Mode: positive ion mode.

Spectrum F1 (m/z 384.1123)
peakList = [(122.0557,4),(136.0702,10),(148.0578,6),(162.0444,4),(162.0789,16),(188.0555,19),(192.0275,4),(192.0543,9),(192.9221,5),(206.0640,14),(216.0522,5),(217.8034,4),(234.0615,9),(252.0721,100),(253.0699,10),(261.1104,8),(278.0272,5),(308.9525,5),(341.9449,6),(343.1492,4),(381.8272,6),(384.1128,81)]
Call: Tentative: S-N6-succinyladenosine (C14H17N5O8, [M+H]+), O1C(CO)C(O)C(O)C1n1cnc2c(NC(CC(=O)O)C(=O)O)ncnc21, or a close isomer. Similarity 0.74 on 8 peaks. tR 3.2 min.

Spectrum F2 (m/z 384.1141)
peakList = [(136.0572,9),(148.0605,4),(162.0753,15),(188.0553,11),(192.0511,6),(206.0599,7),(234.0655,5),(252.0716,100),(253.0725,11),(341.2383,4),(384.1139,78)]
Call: Tentative: S-N6-succinyladenosine (C14H17N5O8, [M+H]+), O=C(O)CC(Nc1ncnc2c1ncn2C1OC(CO)C(O)C1O)C(=O)O, or a close isomer. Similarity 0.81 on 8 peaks. tR 3.2 min.

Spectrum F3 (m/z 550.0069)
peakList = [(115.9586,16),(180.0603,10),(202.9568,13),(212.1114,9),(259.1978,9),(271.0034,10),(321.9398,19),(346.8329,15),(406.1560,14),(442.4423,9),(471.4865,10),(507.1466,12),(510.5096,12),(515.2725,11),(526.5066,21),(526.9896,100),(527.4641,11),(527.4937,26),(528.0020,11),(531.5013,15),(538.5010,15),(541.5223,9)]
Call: Unassigned. tR 4.3 min.

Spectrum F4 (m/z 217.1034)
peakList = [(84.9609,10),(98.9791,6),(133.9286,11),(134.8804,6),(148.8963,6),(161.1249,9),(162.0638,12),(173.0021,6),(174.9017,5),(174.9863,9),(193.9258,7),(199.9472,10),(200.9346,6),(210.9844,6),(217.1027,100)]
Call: Not annotated. tR 6.4 min.

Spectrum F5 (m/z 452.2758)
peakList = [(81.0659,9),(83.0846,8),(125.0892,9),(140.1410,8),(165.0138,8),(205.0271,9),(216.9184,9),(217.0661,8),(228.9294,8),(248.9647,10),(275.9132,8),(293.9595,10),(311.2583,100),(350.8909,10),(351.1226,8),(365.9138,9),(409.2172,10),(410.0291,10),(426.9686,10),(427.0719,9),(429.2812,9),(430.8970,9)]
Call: Lipid: LPE 16:1 (C21H42NO7P, [M+H]+). tR 7.7 min.

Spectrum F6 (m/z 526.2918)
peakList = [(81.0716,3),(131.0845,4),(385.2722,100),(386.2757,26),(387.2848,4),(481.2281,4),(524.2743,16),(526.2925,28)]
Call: Level 3: LPE 22:6 | C27H44NO7P | [M+H]+. Double-bond position and branching are not determined. tR 8.0 min.

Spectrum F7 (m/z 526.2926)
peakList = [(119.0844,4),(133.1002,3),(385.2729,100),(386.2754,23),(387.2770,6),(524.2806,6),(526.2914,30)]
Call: lysophosphatidylethanolamine; LPE 22:6; C27H44NO7P; [M+H]+. The chain is known only by its carbons and double bonds. tR 8.1 min.

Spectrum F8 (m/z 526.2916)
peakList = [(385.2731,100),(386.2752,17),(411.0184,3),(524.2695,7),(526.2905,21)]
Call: Lipid: LPE 22:6 (C27H44NO7P, [M+H]+). Double-bond position and branching are not determined. tR 8.1 min.

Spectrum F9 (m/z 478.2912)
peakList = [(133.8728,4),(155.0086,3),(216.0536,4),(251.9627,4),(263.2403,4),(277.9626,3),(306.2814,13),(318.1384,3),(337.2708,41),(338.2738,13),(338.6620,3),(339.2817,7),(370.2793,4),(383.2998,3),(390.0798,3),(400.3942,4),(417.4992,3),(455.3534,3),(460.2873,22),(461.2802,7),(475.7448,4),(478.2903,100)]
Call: Lipid: LPE 18:2 (C23H44NO7P, [M+H]+). tR 8.1 min.

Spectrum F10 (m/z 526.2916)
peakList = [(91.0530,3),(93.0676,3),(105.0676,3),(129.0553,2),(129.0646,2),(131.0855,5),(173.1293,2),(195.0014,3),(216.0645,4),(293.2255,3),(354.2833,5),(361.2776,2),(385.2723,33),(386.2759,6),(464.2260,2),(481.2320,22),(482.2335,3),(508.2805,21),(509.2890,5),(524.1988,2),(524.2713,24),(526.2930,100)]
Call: Fragments are those of a lysophosphatidylethanolamine. Mass fits LPE 22:6, C27H44NO7P, as [M+H]+. tR 8.1 min.

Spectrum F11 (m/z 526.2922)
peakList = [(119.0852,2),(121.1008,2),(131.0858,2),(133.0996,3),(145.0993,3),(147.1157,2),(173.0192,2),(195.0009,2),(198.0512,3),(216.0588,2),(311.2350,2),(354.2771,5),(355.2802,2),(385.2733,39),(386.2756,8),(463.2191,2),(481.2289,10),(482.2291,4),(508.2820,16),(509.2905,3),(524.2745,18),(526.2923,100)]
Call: Fragments are those of a lysophosphatidylethanolamine. Mass fits LPE 22:6, C27H44NO7P, as [M+H]+. tR 8.2 min.

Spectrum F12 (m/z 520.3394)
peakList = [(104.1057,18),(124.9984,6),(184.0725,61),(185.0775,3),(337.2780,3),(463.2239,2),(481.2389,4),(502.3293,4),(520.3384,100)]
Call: Level 3: LPC 18:2 | C26H50NO7P | [M+H]+. Double-bond position and branching are not determined. tR 8.2 min.

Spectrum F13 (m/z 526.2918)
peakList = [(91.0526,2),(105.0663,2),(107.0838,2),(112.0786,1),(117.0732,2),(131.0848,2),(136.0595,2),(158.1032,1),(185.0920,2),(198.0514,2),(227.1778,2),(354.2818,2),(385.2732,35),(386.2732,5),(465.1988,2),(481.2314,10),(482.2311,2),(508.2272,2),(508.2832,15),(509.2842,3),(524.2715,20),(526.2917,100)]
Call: LPE 22:6, C27H44NO7P, [M+H]+; lysophosphatidylethanolamine by its class-specific fragments. Double-bond position and branching are not determined. tR 8.2 min.

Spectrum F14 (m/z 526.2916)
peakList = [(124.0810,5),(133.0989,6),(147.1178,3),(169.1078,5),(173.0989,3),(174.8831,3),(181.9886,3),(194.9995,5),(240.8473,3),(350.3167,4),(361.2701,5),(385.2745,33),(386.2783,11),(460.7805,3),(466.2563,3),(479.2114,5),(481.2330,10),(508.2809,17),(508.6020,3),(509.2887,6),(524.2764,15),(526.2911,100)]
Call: [M+H]+ of LPE 22:6, C27H44NO7P (rule-based lipid annotation). The chain is known only by its carbons and double bonds. tR 8.2 min.

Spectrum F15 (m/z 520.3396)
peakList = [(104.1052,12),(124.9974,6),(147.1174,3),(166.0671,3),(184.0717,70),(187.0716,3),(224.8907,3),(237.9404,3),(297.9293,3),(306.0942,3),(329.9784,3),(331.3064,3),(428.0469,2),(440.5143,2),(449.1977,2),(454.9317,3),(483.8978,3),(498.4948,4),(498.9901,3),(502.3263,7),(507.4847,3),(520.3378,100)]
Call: Fragments are those of a lysophosphatidylcholine. Mass fits LPC 18:2, C26H50NO7P, as [M+H]+. tR 8.2 min.

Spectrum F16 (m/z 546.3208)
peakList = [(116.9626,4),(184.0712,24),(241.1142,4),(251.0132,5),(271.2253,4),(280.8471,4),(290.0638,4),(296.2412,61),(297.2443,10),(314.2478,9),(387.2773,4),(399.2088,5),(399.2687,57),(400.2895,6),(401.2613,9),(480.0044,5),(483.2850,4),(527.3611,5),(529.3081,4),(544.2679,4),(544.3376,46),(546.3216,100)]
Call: Not annotated. tR 8.2 min.

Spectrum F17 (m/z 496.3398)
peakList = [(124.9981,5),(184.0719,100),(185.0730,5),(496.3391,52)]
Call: The ion is C24H51NO7P+. (p = 0.99). tR 8.3 min.

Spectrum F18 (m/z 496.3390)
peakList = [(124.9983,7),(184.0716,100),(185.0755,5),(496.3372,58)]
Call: The ion is C24H51NO7P+. (p = 0.99). tR 8.3 min.

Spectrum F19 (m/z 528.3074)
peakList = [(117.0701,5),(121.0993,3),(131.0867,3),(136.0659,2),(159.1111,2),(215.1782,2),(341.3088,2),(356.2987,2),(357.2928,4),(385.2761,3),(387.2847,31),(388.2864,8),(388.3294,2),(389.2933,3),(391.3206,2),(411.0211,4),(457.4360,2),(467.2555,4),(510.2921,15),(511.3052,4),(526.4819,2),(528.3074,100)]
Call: Fragments are those of a lysophosphatidylethanolamine. Mass fits LPE 22:5, C27H46NO7P, as [M+H]+. tR 8.3 min.

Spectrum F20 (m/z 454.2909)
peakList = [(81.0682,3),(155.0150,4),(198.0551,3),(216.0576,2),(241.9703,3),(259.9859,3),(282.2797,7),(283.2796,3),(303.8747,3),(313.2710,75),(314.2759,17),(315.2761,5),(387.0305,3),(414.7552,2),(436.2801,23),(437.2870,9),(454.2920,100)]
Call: Fragments are those of a lysophosphatidylethanolamine. Mass fits LPE 16:0, C21H44NO7P, as [M+H]+. tR 8.4 min.

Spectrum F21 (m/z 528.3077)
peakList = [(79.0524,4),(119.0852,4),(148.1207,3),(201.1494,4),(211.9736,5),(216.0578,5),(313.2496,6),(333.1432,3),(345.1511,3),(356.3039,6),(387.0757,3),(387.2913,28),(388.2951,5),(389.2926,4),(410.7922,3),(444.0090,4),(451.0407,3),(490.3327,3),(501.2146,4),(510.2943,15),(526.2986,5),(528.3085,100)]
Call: LPE 22:5, C27H46NO7P, [M+H]+; lysophosphatidylethanolamine by its class-specific fragments. tR 8.4 min.

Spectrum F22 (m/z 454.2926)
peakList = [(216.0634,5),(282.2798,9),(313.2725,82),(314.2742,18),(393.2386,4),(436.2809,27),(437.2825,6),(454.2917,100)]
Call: [M+H]+ of LPE 16:0, C21H44NO7P (rule-based lipid annotation). tR 8.4 min.

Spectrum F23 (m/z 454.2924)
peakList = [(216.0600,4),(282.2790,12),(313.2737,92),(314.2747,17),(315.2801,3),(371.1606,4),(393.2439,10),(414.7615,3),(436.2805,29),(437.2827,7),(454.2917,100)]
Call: Fragments are those of a lysophosphatidylethanolamine. Mass fits LPE 16:0, C21H44NO7P, as [M+H]+. tR 8.4 min.

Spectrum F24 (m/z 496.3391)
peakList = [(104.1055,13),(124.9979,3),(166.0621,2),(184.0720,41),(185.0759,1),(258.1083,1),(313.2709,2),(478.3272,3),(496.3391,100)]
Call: [M+H]+ of LPC 16:0, C24H50NO7P (rule-based lipid annotation). tR 8.4 min.

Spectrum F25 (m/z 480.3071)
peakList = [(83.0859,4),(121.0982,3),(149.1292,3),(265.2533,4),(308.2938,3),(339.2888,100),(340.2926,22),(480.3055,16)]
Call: Lipid: LPE 18:1 (C23H46NO7P, [M+H]+). tR 8.4 min.

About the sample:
Organism or sample type: Mus musculus
Mass spectrometer: maXis
Health: autism spectrum disorder model
Study: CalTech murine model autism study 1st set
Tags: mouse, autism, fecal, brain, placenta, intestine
